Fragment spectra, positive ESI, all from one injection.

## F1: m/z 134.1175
m/z: 56.0501 y: 39 id: C3H6N+ (loss of C3H10O2); m/z: 58.0657 y: 39 id: C3H8N+ (loss of C3H8O2); m/z: 59.0497 y: 20 id: C3H7O+ (loss of C3H9NO); m/z: 70.0655 y: 56 id: C4H8N+ (loss of C2H8O2); m/z: 79.0544 y: 20; m/z: 81.0701 y: 24 id: C6H9+ (loss of 2 H2O + NH3); m/z: 84.9601 y: 17; m/z: 86.0966 y: 125; m/z: 92.9002 y: 41; m/z: 98.0966 y: 1000 id: C6H12N+ (loss of 2 H2O); m/z: 99.1000 y: 40; m/z: 106.0653 y: 26; m/z: 116.1071 y: 267 id: C6H14NO+ (loss of H2O); m/z: 134.1176 y: 511 id: C6H16NO2+ precursor
Which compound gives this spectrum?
Diisopropanolamine, C6H15NO2, [M+H]+, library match (level 2). SMILES CC(O)CNCC(C)O. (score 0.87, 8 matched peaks). Observed at 0.3 min.

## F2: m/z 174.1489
m/z: 55.0548 y: 20 id: C4H7+; m/z: 56.0500 y: 15; m/z: 58.0657 y: 289 id: C3H8N+; m/z: 59.0497 y: 62 id: C3H7O+; m/z: 59.0691 y: 22; m/z: 70.0655 y: 36 id: C4H8N+; m/z: 81.0703 y: 22 id: C6H9+ (loss of C3H11NO2); m/z: 96.0807 y: 21 id: C6H10N+ (loss of C3H10O2); m/z: 98.0966 y: 207 id: C6H12N+ (loss of C3H8O2); m/z: 114.0916 y: 30 id: C6H12NO+ (loss of C3H8O); m/z: 116.1070 y: 87 id: C6H14NO+ (loss of C3H6O); m/z: 138.1278 y: 20 id: C9H16N+ (loss of 2 H2O); m/z: 156.1386 y: 383 id: C9H18NO+ (loss of H2O); m/z: 174.1491 y: 1000 id: C9H20NO2+ precursor
Identity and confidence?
Ion formula C9H20NO2+; adduct and structure open. (p = 1.00). Observed at 0.3 min.

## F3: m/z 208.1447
m/z: 58.0657 y: 180 id: C3H8N+; m/z: 70.0657 y: 122 id: C4H8N+; m/z: 85.0397 y: 59 id: C3H5N2O+; m/z: 110.0715 y: 112 id: C5H8N3+ (loss of C6H10O); m/z: 124.1117 y: 87 id: C8H14N+ (loss of C3H4N2O); m/z: 135.0548 y: 58 id: C7H7N2O+ (loss of C4H11N); m/z: 146.1170 y: 65; m/z: 149.0598 y: 45; m/z: 149.0704 y: 191 id: C8H9N2O+ (loss of C3H9N); m/z: 151.0867 y: 542 id: C8H11N2O+ (loss of C3H7N); m/z: 185.9269 y: 51; m/z: 191.1180 y: 1000 id: C11H15N2O+ (loss of NH3); m/z: 203.9379 y: 93; m/z: 208.1438 y: 814 id: C11H18N3O+ precursor
Identity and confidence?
Ion formula C11H18N3O+; adduct and structure open. (p = 0.99). Observed at 0.3 min.

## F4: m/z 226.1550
m/z: 58.0656 y: 29; m/z: 61.9930 y: 29; m/z: 70.0656 y: 111 id: C4H8N+; m/z: 84.0811 y: 129 id: C5H10N+; m/z: 90.9767 y: 261; m/z: 125.0711 y: 171 id: C6H9N2O+; m/z: 129.1025 y: 52 id: C6H13N2O+ (loss of C5H7NO); m/z: 132.9447 y: 31; m/z: 181.1335 y: 73 id: C10H17N2O+ (loss of CH3NO); m/z: 203.9393 y: 39; m/z: 208.9438 y: 50; m/z: 209.1286 y: 1000 id: C11H17N2O2+ (loss of NH3); m/z: 210.1320 y: 44; m/z: 226.1554 y: 490 id: C11H20N3O2+ precursor
What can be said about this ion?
Likely formula C11H19N3O2 ([M+H]+, ion C11H20N3O2+). (p = 0.87). Observed at 0.4 min.
Structure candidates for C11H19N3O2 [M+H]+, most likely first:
NCCCCC1NC(=O)C2CCCN2C1=O (19%)
not listed (81%)

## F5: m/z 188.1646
m/z: 58.0657 y: 1000 id: C3H8N+; m/z: 59.0690 y: 108; m/z: 70.0654 y: 58 id: C4H8N+; m/z: 84.9598 y: 46; m/z: 86.0967 y: 54 id: C5H12N+; m/z: 88.0759 y: 69 id: C4H10NO+; m/z: 98.0966 y: 202 id: C6H12N+ (loss of C4H10O2); m/z: 112.0758 y: 103; m/z: 123.1166 y: 117 id: C9H15+ (loss of CH7NO2); m/z: 132.9287 y: 67; m/z: 141.1512 y: 82; m/z: 170.1540 y: 39; m/z: 178.9347 y: 54
Which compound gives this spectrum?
Ion formula C10H22NO2+; adduct and structure open. (p = 0.98). Observed at 0.5 min.

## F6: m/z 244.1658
m/z: 58.0657 y: 394 id: C3H8N+; m/z: 70.0655 y: 1000 id: C4H8N+; m/z: 84.0808 y: 375 id: C5H10N+; m/z: 86.0967 y: 93 id: C5H12N+; m/z: 110.0717 y: 78 id: C5H8N3+; m/z: 125.0711 y: 97 id: C6H9N2O+; m/z: 129.1023 y: 238 id: C6H13N2O+; m/z: 130.0865 y: 143 id: C6H12NO2+; m/z: 140.1073 y: 169 id: C8H14NO+; m/z: 147.1129 y: 207 id: C6H15N2O2+ (loss of C5H7NO); m/z: 181.0975 y: 985 id: C9H13N2O2+ (loss of C2H9NO); m/z: 197.1651 y: 196; m/z: 226.1556 y: 64 id: C11H20N3O2+ (loss of H2O); m/z: 244.1655 y: 640 id: C11H22N3O3+ precursor
Which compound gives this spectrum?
Likely formula C11H21N3O3 ([M+H]+, ion C11H22N3O3+). Likely class: Carboxylic acids and derivatives. (p = 0.96). Observed at 0.5 min.
Structure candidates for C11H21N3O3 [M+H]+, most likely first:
prolyllysine, NCCCCC(NC(=O)C1CCCN1)C(=O)O (45%)
not listed (55%)

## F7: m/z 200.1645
m/z: 58.0657 y: 1000 id: C3H8N+; m/z: 64.9779 y: 34; m/z: 69.0703 y: 49 id: C5H9+; m/z: 74.0604 y: 127 id: C3H8NO+; m/z: 86.0967 y: 32; m/z: 99.0806 y: 102 id: C6H11O+; m/z: 100.0758 y: 232 id: C5H10NO+; m/z: 115.0754 y: 34; m/z: 123.1166 y: 32; m/z: 142.1036 y: 77; m/z: 168.1387 y: 167 id: C10H18NO+ (loss of CH4O); m/z: 176.9809 y: 72; m/z: 182.1347 y: 205; m/z: 200.1646 y: 511 id: C11H22NO2+ precursor
Best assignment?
Ion formula C11H22NO2+; adduct and structure open. (p = 0.99). Observed at 0.6 min.

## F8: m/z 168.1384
m/z: 58.0656 y: 59 id: C3H8N+; m/z: 70.0655 y: 73 id: C4H8N+ (loss of C6H10O); m/z: 82.9293 y: 14; m/z: 84.9597 y: 39; m/z: 94.0653 y: 141 id: C6H8N+ (loss of C4H10O); m/z: 116.9664 y: 31; m/z: 136.0753 y: 24; m/z: 139.9824 y: 21; m/z: 141.1021 y: 17; m/z: 150.1280 y: 27 id: C10H16N+ (loss of H2O); m/z: 151.1235 y: 29; m/z: 168.1384 y: 1000 id: C10H18NO+ precursor
What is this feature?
Ion formula C10H18NO+; adduct and structure open. (p = 0.99). Observed at 0.6 min.

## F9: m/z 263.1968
m/z: 64.9779 y: 73; m/z: 70.0655 y: 50 id: C4H8N+; m/z: 72.0448 y: 69 id: C3H6NO+; m/z: 75.0524 y: 22; m/z: 98.0967 y: 165 id: C6H12N+; m/z: 116.1067 y: 42 id: C6H14NO+; m/z: 130.0864 y: 429 id: C6H12NO2+; m/z: 156.1384 y: 233 id: C9H18NO+; m/z: 174.1490 y: 1000 id: C9H20NO2+ (loss of C3H7NO2); m/z: 175.1523 y: 53; m/z: 188.8246 y: 30; m/z: 203.2399 y: 31; m/z: 263.1966 y: 177 id: C12H27N2O4+ precursor
Best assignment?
Likely formula C12H26N2O4 ([M+H]+, ion C12H27N2O4+). (p = 0.97). Observed at 0.8 min.

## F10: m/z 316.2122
m/z: 58.0656 y: 10; m/z: 62.0605 y: 55 id: C2H8NO+; m/z: 81.0701 y: 64 id: C6H9+; m/z: 84.0809 y: 27; m/z: 102.0914 y: 1000 id: C5H12NO+; m/z: 103.0948 y: 20; m/z: 115.0390 y: 39; m/z: 123.1169 y: 209 id: C9H15+; m/z: 128.1069 y: 39; m/z: 133.0495 y: 16; m/z: 184.1695 y: 18; m/z: 316.2120 y: 407 id: C16H30NO5+ precursor
Best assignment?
Likely formula C16H29NO5 ([M+H]+, ion C16H30NO5+). Likely class: Fatty Acyls. (p = 0.91). Observed at 2.0 min.
Structure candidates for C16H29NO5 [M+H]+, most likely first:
COC(=O)CCC(=O)OCCN1C(C)(C)CC(O)CC1(C)C (11%)
CC1(C)CC(OC(=O)CCCC(=O)O)CC(C)(C)N1CCO (in silico) (3%)
COC(=O)CCC(=O)OC1CC(C)(C)N(CCO)C(C)(C)C1 (in silico) (3%)
not listed (83%)

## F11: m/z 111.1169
m/z: 55.0548 y: 275 id: C4H7+ (loss of C4H8); m/z: 57.0705 y: 31; m/z: 67.0548 y: 35; m/z: 69.0703 y: 1000 id: C5H9+ (loss of C3H6); m/z: 69.9345 y: 79; m/z: 70.0735 y: 33; m/z: 70.9422 y: 532; m/z: 79.0180 y: 31; m/z: 83.0858 y: 42 id: C6H11+ (loss of C2H4); m/z: 87.0042 y: 65; m/z: 88.0044 y: 71; m/z: 88.9525 y: 192; m/z: 97.0097 y: 29; m/z: 106.9632 y: 31
Identity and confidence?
Ion formula C8H15+; adduct and structure open. (p = 1.00). Observed at 2.2 min.

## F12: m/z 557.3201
m/z: 70.0655 y: 724 id: C4H8N+; m/z: 72.0811 y: 572 id: C4H10N+; m/z: 115.0866 y: 287 id: C5H11N2O+; m/z: 127.0868 y: 341 id: C6H11N2O+; m/z: 155.0816 y: 343 id: C7H11N2O2+; m/z: 169.1081 y: 141 id: C7H13N4O+; m/z: 185.1036 y: 215 id: C7H13N4O2+; m/z: 197.1038 y: 141 id: C8H13N4O2+; m/z: 197.1288 y: 208 id: C10H17N2O2+; m/z: 217.1333 y: 254 id: C13H17N2O+; m/z: 239.1506 y: 1000 id: C11H19N4O2+; m/z: 256.1766 y: 362 id: C11H22N5O2+; m/z: 529.3256 y: 949 id: C26H41N8O4+ (loss of CO); m/z: 557.3192 y: 817 id: C27H41N8O5+ precursor
What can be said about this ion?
Likely formula C27H40N8O5 ([M+H]+, ion C27H41N8O5+). Likely class: Carboxylic acids and derivatives. (p = 0.98). Observed at 2.7 min.

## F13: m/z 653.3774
m/z: 70.0655 y: 1000 id: C4H8N+; m/z: 84.0446 y: 257 id: C4H6NO+; m/z: 84.0810 y: 474 id: C5H10N+; m/z: 86.0966 y: 247 id: C5H12N+; m/z: 101.0713 y: 159 id: C4H9N2O+; m/z: 125.0710 y: 250 id: C6H9N2O+; m/z: 129.1021 y: 274 id: C6H13N2O+; m/z: 159.0917 y: 271 id: C10H11N2+; m/z: 256.1447 y: 253 id: C15H18N3O+; m/z: 265.1661 y: 119 id: C13H21N4O2+; m/z: 272.1766 y: 125 id: C16H22N3O+; m/z: 284.1404 y: 370 id: C16H18N3O2+; m/z: 336.2041 y: 124 id: C16H26N5O3+; m/z: 337.1871 y: 177 id: C16H25N4O4+
Best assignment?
Likely formula C33H48N8O6 ([M+H]+, ion C33H49N8O6+). Likely class: Carboxylic acids and derivatives. (p = 0.94). Observed at 2.8 min.

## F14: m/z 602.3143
m/z: 70.0655 y: 107 id: C4H8N+; m/z: 84.0446 y: 101 id: C4H6NO+; m/z: 86.0966 y: 1000 id: C5H12N+; m/z: 87.0554 y: 70 id: C3H7N2O+; m/z: 132.1017 y: 83 id: C6H14NO2+; m/z: 183.1135 y: 184 id: C9H15N2O2+; m/z: 200.1397 y: 53 id: C9H18N3O2+; m/z: 211.1084 y: 131 id: C10H15N2O3+; m/z: 226.0826 y: 125 id: C9H12N3O4+; m/z: 228.1347 y: 264 id: C10H18N3O3+; m/z: 229.1186 y: 60 id: C10H17N2O4+; m/z: 244.0928 y: 151 id: C9H14N3O5+; m/z: 294.1456 y: 82; m/z: 357.1761 y: 132
Best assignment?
Likely formula C25H43N7O10 ([M+H]+, ion C25H44N7O10+). Likely class: Carboxylic acids and derivatives. (p = 0.97). Observed at 2.8 min.

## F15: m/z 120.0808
m/z: 79.0548 y: 7; m/z: 91.0544 y: 31 id: C7H7+ (loss of CH3N); m/z: 93.0700 y: 100 id: C7H9+ (loss of HCN); m/z: 95.0493 y: 11; m/z: 97.0075 y: 6; m/z: 103.0543 y: 304 id: C8H7+ (loss of NH3); m/z: 104.0577 y: 18; m/z: 105.0699 y: 11; m/z: 118.0650 y: 6; m/z: 120.0808 y: 1000 id: C8H10N+ precursor
Annotation?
Ion formula C8H10N+; adduct and structure open. (p = 1.00). Observed at 2.9 min.

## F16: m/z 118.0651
m/z: 55.9349 y: 5; m/z: 58.0656 y: 20; m/z: 59.0734 y: 27; m/z: 72.0812 y: 6; m/z: 72.9373 y: 6; m/z: 91.0543 y: 106 id: C7H7+ (loss of HCN); m/z: 118.0652 y: 1000 id: C8H8N+ precursor
What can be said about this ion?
Ion formula C8H8N+; adduct and structure open. Likely class: Indoles and derivatives. (p = 1.00). Observed at 3.0 min.

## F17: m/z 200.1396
m/z: 74.0967 y: 33; m/z: 85.0397 y: 63 id: C3H5N2O+; m/z: 86.0966 y: 1000 id: C5H12N+; m/z: 87.0555 y: 124 id: C3H7N2O+; m/z: 96.0810 y: 44 id: C6H10N+; m/z: 98.0237 y: 116 id: C4H4NO2+; m/z: 128.9507 y: 54; m/z: 138.0914 y: 230 id: C8H12NO+ (loss of CH6N2O); m/z: 141.1021 y: 213 id: C7H13N2O+ (loss of C2H5NO); m/z: 146.9607 y: 69; m/z: 148.1216 y: 32; m/z: 155.1180 y: 339 id: C8H15N2O+ (loss of CH3NO); m/z: 180.0586 y: 32; m/z: 183.1128 y: 107 id: C9H15N2O2+ (loss of NH3)
What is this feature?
Best ion formula, uncertain: C9H18N3O2+. Likely class: Carboxylic acids and derivatives. (p = 0.90). Observed at 3.2 min.

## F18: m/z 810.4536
m/z: 70.0655 y: 1000 id: C4H8N+; m/z: 72.0812 y: 171 id: C4H10N+; m/z: 112.0869 y: 117 id: C5H10N3+; m/z: 115.0866 y: 132 id: C5H11N2O+; m/z: 136.0757 y: 352 id: C8H10NO+; m/z: 233.1284 y: 492 id: C13H17N2O2+; m/z: 235.1447 y: 129 id: C13H19N2O2+; m/z: 239.1509 y: 134 id: C11H19N4O2+; m/z: 261.1237 y: 281 id: C14H17N2O3+; m/z: 769.6395 y: 50
Identity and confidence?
Likely formula C40H59N9O9 ([M+H]+, ion C40H60N9O9+). (p = 0.93). Observed at 3.5 min.
Structure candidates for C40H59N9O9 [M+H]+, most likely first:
CC(C)CC(NC(=O)C(Cc1ccc(O)cc1)NC(=O)C(CCCN=C(N)N)NC(=O)C(NC(=O)C(Cc1ccc(O)cc1)NC(=O)C1CCCN1)C(C)C)C(=O)O (10%)
not listed (90%)

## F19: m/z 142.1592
m/z: 55.0548 y: 383 id: C4H7+ (loss of C5H13N); m/z: 57.0704 y: 161 id: C4H9+ (loss of C5H11N); m/z: 67.0546 y: 13; m/z: 69.0703 y: 901 id: C5H9+ (loss of C4H11N); m/z: 70.0736 y: 31; m/z: 71.0860 y: 13; m/z: 72.9375 y: 12; m/z: 81.0701 y: 14; m/z: 83.0857 y: 569 id: C6H11+ (loss of C3H9N); m/z: 84.0890 y: 21; m/z: 97.1013 y: 15; m/z: 113.9636 y: 30; m/z: 120.0238 y: 19; m/z: 142.1591 y: 1000 id: C9H20N+ precursor
Which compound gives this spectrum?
Ion formula C9H20N+; adduct and structure open. (p = 1.00). Observed at 3.5 min.

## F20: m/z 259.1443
m/z: 57.0704 y: 262 id: C4H9+; m/z: 85.0649 y: 210 id: C5H9O+; m/z: 94.0652 y: 43; m/z: 128.1071 y: 27; m/z: 130.0652 y: 496 id: C9H8N+; m/z: 132.0444 y: 318 id: C8H6NO+; m/z: 146.0600 y: 51; m/z: 157.0762 y: 785 id: C10H9N2+; m/z: 158.0602 y: 663 id: C10H8NO+; m/z: 159.0633 y: 26; m/z: 175.0867 y: 1000 id: C10H11N2O+ (loss of C5H8O); m/z: 176.0903 y: 42; m/z: 188.1073 y: 33; m/z: 259.1443 y: 493 id: C15H19N2O2+ precursor
Identity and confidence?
Level 3: related to the [M+H]+ ion of C5:0 Serotonin, CCCCC(=O)NCCc1c[nH]c2ccc(O)cc12, with -H2 (-2.0157 Da). Ion C15H19N2O2+, neutral C15H18N2O2. Likely change: two fewer hydrogens (one more ring or double bond). Treat the relationship as a lead only. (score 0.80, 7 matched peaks). Observed at 3.5 min.

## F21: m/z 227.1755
m/z: 72.0447 y: 40; m/z: 86.0966 y: 1000 id: C5H12N+; m/z: 87.1000 y: 21; m/z: 90.9768 y: 15; m/z: 98.0965 y: 39; m/z: 114.0914 y: 158 id: C6H12NO+; m/z: 154.1592 y: 159 id: C10H20N+ (loss of C2H3NO2); m/z: 182.1541 y: 339 id: C11H20NO+ (loss of CH3NO); m/z: 199.1803 y: 118 id: C11H23N2O+ (loss of CO); m/z: 227.1758 y: 417 id: C12H23N2O2+ precursor
Best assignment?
Ion formula C12H23N2O2+; adduct and structure open. Likely class: Carboxylic acids and derivatives. (p = 1.00). Observed at 3.5 min.

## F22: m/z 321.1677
m/z: 71.0454 y: 24; m/z: 137.8403 y: 31; m/z: 233.1515 y: 462 id: C13H22NaO2+ (loss of C3H4O3); m/z: 234.1553 y: 48; m/z: 259.1682 y: 122; m/z: 271.6973 y: 30; m/z: 275.1622 y: 147 id: C15H24NaO3+ (loss of CH2O2); m/z: 303.1571 y: 101 id: C16H24NaO4+ (loss of H2O); m/z: 321.1679 y: 1000 id: C16H26NaO5+ precursor
What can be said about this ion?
Likely formula C16H26O5 ([M+Na]+, ion C16H26NaO5+). (p = 0.98). Observed at 4.2 min.
Structure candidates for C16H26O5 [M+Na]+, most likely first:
CC1CCC2(C)C(C)C(O)OC3OC4(C)CCC1C32OO4 (20%)
CC1CCC2C(C)C(O)OC3OC4(C)CCC1C32COO4 (5%)
CC1CCC2C(C)C(O)OC3OC4(C)CCCC1C32OO4 (5%)
not listed (70%)

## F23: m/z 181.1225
m/z: 81.0701 y: 30 id: C6H9+; m/z: 93.0700 y: 32 id: C7H9+ (loss of C4H8O2); m/z: 95.0857 y: 70 id: C7H11+ (loss of C4H6O2); m/z: 107.0856 y: 110 id: C8H11+ (loss of C3H6O2); m/z: 121.1013 y: 65 id: C9H13+ (loss of C2H4O2); m/z: 123.0805 y: 26 id: C8H11O+ (loss of C3H6O); m/z: 125.0600 y: 24 id: C7H9O2+ (loss of C4H8); m/z: 135.1169 y: 227 id: C10H15+ (loss of CH2O2); m/z: 137.1326 y: 13 id: C10H17+ (loss of CO2); m/z: 139.0754 y: 44 id: C8H11O2+ (loss of C3H6); m/z: 145.1013 y: 57 id: C11H13+ (loss of 2 H2O); m/z: 153.1280 y: 15 id: C10H17O+ (loss of CO); m/z: 163.1119 y: 175 id: C11H15O+ (loss of H2O); m/z: 181.1224 y: 1000 id: C11H17O2+ precursor
Best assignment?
Neutral formula C11H16O2 ([M+H]+); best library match Dihydroactinidiolide, SMILES CC1(C)CCCC2(C)OC(=O)C=C12. A positional isomer or stereoisomer could give the same spectrum. Class: Benzofurans. Observed at 4.4 min.

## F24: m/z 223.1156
m/z: 73.0651 y: 50 id: C4H9O+; m/z: 120.0809 y: 33; m/z: 148.0340 y: 44; m/z: 151.0579 y: 170 id: C9H11S+ (loss of C4H8O); m/z: 157.1014 y: 97 id: C12H13+ (loss of CH6OS); m/z: 162.0500 y: 62; m/z: 163.0578 y: 1000 id: C10H11S+ (loss of C3H8O); m/z: 164.0611 y: 48; m/z: 171.1168 y: 34; m/z: 172.1248 y: 466 id: C13H16+•; m/z: 176.0654 y: 126 id: C11H12S+•; m/z: 177.0735 y: 650 id: C11H13S+ (loss of C2H6O); m/z: 205.1047 y: 176 id: C13H17S+ (loss of H2O); m/z: 223.1154 y: 499 id: C13H19OS+ precursor
What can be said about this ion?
Likely formula C13H18OS ([M+H]+, ion C13H19OS+). Likely class: Thiophenols. (p = 0.92). Observed at 4.5 min.

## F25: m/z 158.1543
m/z: 55.9349 y: 11; m/z: 57.0704 y: 127 id: C4H9+; m/z: 71.0858 y: 7; m/z: 74.0604 y: 13; m/z: 88.0758 y: 31 id: C4H10NO+ (loss of C5H10); m/z: 90.9767 y: 14; m/z: 91.8689 y: 7; m/z: 102.0915 y: 426 id: C5H12NO+ (loss of C4H8); m/z: 103.0947 y: 12; m/z: 116.1070 y: 12; m/z: 128.9510 y: 17; m/z: 131.0857 y: 24; m/z: 146.9617 y: 8; m/z: 158.1541 y: 1000 id: C9H20NO+ precursor
Best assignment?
Likely formula C9H19NO ([M+H]+, ion C9H20NO+). (p = 0.96). Observed at 4.6 min.

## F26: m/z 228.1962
m/z: 55.0548 y: 147 id: C4H7+; m/z: 67.0547 y: 252 id: C5H7+; m/z: 69.0702 y: 230 id: C5H9+; m/z: 81.0702 y: 381 id: C6H9+; m/z: 83.0858 y: 348 id: C6H11+; m/z: 95.0857 y: 1000 id: C7H11+; m/z: 97.1012 y: 190 id: C7H13+; m/z: 109.1013 y: 503 id: C8H13+; m/z: 133.1013 y: 226 id: C10H13+ (loss of C3H13NO2); m/z: 151.1486 y: 113 id: C11H19+ (loss of C2H7NO2); m/z: 175.1480 y: 440 id: C13H19+ (loss of 2 H2O + NH3); m/z: 193.1586 y: 134 id: C13H21O+ (loss of H2O + NH3); m/z: 210.1861 y: 120 id: C13H24NO+ (loss of H2O); m/z: 228.1973 y: 132 id: C13H26NO2+ precursor
What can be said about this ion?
Ion formula C13H26NO2+; adduct and structure open. (p = 1.00). Observed at 4.7 min.

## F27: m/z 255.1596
m/z: 57.0704 y: 81 id: C4H9+; m/z: 95.0858 y: 55 id: C7H11+; m/z: 109.1013 y: 214 id: C8H13+; m/z: 125.0960 y: 49 id: C8H13O+; m/z: 137.0961 y: 74 id: C9H13O+; m/z: 139.0755 y: 190 id: C8H11O2+; m/z: 149.1326 y: 106 id: C11H17+; m/z: 151.1481 y: 112 id: C11H19+; m/z: 167.1431 y: 135 id: C11H19O+ (loss of C3H4O3); m/z: 193.1588 y: 74 id: C13H21O+ (loss of CH2O3); m/z: 195.1381 y: 1000 id: C12H19O2+ (loss of C2H4O2); m/z: 232.9283 y: 53; m/z: 250.9389 y: 55; m/z: 255.1590 y: 97 id: C14H23O4+ precursor
What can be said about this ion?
Ion formula C14H23O4+; adduct and structure open. (p = 0.99). Observed at 4.8 min.

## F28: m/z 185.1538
m/z: 55.0548 y: 114 id: C4H7+; m/z: 57.0704 y: 90 id: C4H9+; m/z: 69.0703 y: 1000 id: C5H9+; m/z: 79.0544 y: 85 id: C6H7+; m/z: 81.0701 y: 151 id: C6H9+; m/z: 83.0857 y: 217 id: C6H11+; m/z: 93.0700 y: 282 id: C7H9+ (loss of C4H12O2); m/z: 95.0856 y: 257 id: C7H11+ (loss of C4H10O2); m/z: 97.0650 y: 274 id: C6H9O+ (loss of C5H12O); m/z: 107.0856 y: 300 id: C8H11+ (loss of C3H10O2); m/z: 109.1014 y: 137 id: C8H13+ (loss of C3H8O2); m/z: 111.1169 y: 160 id: C8H15+ (loss of C3H6O2); m/z: 135.1169 y: 640 id: C10H15+ (loss of CH6O2); m/z: 153.1275 y: 451 id: C10H17O+ (loss of CH4O)
Identity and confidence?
Ion formula C11H21O2+; adduct and structure open. (p = 1.00). Observed at 4.9 min.

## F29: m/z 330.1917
m/z: 56.0501 y: 152 id: C3H6N+; m/z: 58.0655 y: 100 id: C3H8N+; m/z: 64.9778 y: 58; m/z: 69.0703 y: 130 id: C5H9+; m/z: 70.0655 y: 98 id: C4H8N+; m/z: 81.0702 y: 529 id: C6H9+; m/z: 95.0854 y: 67 id: C7H11+; m/z: 98.9846 y: 78; m/z: 115.0392 y: 180 id: C5H7O3+; m/z: 116.0711 y: 132 id: C5H10NO2+; m/z: 123.1170 y: 1000 id: C9H15+; m/z: 124.1202 y: 72; m/z: 138.1279 y: 197 id: C9H16N+; m/z: 315.7067 y: 61
Annotation?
Likely formula C16H27NO6 ([M+H]+, ion C16H28NO6+). (p = 0.95). Observed at 5.3 min.

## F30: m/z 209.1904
m/z: 57.0704 y: 124 id: C4H9+; m/z: 83.0858 y: 152 id: C6H11+; m/z: 85.1015 y: 208 id: C6H13+; m/z: 93.0699 y: 64 id: C7H9+; m/z: 95.0857 y: 200 id: C7H11+; m/z: 107.0857 y: 132 id: C8H11+; m/z: 109.1013 y: 119 id: C8H13+; m/z: 111.0806 y: 94 id: C7H11O+ (loss of C7H14); m/z: 125.0965 y: 224 id: C8H13O+ (loss of C6H12); m/z: 135.1170 y: 227 id: C10H15+ (loss of C4H10O); m/z: 153.1278 y: 252 id: C10H17O+ (loss of C4H8); m/z: 167.1430 y: 110 id: C11H19O+ (loss of C3H6); m/z: 191.1799 y: 68 id: C14H23+ (loss of H2O); m/z: 209.1901 y: 1000 id: C14H25O+ precursor
Annotation?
Ion formula C14H25O+; adduct and structure open. (p = 1.00). Observed at 5.3 min.
Structure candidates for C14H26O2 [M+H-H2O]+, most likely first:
2,4,7,9-Tetramethyl-5-decyne-4,7-diol, CC(C)CC(C)(O)C#CC(C)(O)CC(C)C (30%)
not listed (70%)

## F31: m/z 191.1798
m/z: 83.0857 y: 183 id: C6H11+; m/z: 91.8677 y: 75; m/z: 93.0701 y: 66 id: C7H9+ (loss of C7H14); m/z: 95.0857 y: 85 id: C7H11+ (loss of C7H12); m/z: 107.0493 y: 67; m/z: 107.0857 y: 157 id: C8H11+ (loss of C6H12); m/z: 121.1013 y: 293 id: C9H13+ (loss of C5H10); m/z: 133.1018 y: 57 id: C10H13+ (loss of C4H10); m/z: 135.0807 y: 180; m/z: 135.1169 y: 1000 id: C10H15+ (loss of C4H8); m/z: 136.1212 y: 60; m/z: 149.0964 y: 93; m/z: 149.1327 y: 125 id: C11H17+ (loss of C3H6); m/z: 191.1795 y: 349 id: C14H23+ precursor
Best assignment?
Ion formula C14H23+; adduct and structure open. (p = 1.00). Observed at 5.3 min.

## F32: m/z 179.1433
m/z: 56.9653 y: 385; m/z: 81.0701 y: 215 id: C6H9+ (loss of C6H10O); m/z: 91.0545 y: 114 id: C7H7+ (loss of C5H12O); m/z: 95.0856 y: 338 id: C7H11+ (loss of C5H8O); m/z: 97.9914 y: 160; m/z: 105.0700 y: 218 id: C8H9+ (loss of C4H10O); m/z: 119.0855 y: 371 id: C9H11+ (loss of C3H8O); m/z: 121.1014 y: 181 id: C9H13+ (loss of C3H6O); m/z: 128.9508 y: 114; m/z: 133.1018 y: 237 id: C10H13+ (loss of C2H6O); m/z: 135.1167 y: 149 id: C10H15+ (loss of C2H4O); m/z: 137.0962 y: 198 id: C9H13O+ (loss of C3H6); m/z: 161.1326 y: 815 id: C12H17+ (loss of H2O); m/z: 179.1426 y: 1000 id: C12H19O+ precursor
What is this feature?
Ion formula C12H19O+; adduct and structure open. (p = 1.00). Observed at 5.4 min.

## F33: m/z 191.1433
m/z: 57.0704 y: 312 id: C4H9+; m/z: 107.0494 y: 24 id: C7H7O+ (loss of C6H12); m/z: 114.9805 y: 17; m/z: 121.0646 y: 15; m/z: 121.1011 y: 36 id: C9H13+ (loss of C4H6O); m/z: 121.9883 y: 17; m/z: 135.0800 y: 25 id: C9H11O+ (loss of C4H8); m/z: 135.1169 y: 66 id: C10H15+ (loss of C3H4O); m/z: 148.1865 y: 18; m/z: 149.0960 y: 23 id: C10H13O+ (loss of C3H6); m/z: 163.1120 y: 542 id: C11H15O+ (loss of C2H4); m/z: 164.1156 y: 33; m/z: 191.1431 y: 1000 id: C13H19O+ precursor
Best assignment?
Ion formula C13H19O+; adduct and structure open. (p = 1.00). Observed at 5.4 min.

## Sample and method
Source: Pseudomonas psychrophila
MS platform: Q Exactive
Preparation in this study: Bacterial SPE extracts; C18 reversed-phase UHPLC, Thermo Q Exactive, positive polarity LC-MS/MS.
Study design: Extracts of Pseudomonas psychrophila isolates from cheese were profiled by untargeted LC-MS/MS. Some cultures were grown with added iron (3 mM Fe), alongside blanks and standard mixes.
Method: C18 RP, positive, Q Exactive
Title: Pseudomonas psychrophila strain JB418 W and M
